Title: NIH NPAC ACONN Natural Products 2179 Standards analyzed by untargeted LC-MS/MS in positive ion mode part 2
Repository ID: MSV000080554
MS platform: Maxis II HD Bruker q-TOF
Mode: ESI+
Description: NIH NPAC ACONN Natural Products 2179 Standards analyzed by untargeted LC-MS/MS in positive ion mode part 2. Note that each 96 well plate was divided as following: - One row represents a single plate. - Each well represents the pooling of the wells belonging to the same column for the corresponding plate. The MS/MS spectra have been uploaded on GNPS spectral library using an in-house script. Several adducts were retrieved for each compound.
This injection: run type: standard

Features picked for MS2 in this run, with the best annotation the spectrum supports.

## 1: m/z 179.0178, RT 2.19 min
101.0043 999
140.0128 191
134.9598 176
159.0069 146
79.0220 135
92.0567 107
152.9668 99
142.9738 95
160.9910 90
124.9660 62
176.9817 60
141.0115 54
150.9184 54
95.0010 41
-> Ion formula C4H12NaO2S2+; adduct and structure open. This ion alone may not settle the call. Estimated probability 0.95.

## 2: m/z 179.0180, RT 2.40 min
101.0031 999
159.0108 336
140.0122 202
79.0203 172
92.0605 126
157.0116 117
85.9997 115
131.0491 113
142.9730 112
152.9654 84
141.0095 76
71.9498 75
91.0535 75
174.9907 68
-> Ion formula C4H12NaO2S2+; adduct and structure open. This ion alone may not settle the call. Estimated probability 0.95.

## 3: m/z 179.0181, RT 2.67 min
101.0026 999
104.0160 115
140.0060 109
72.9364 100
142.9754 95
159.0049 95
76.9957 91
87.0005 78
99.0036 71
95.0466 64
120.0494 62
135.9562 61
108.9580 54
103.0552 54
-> Ion formula C4H12NaO2S2+; adduct and structure open. This ion alone may not settle the call. Estimated probability 0.92.
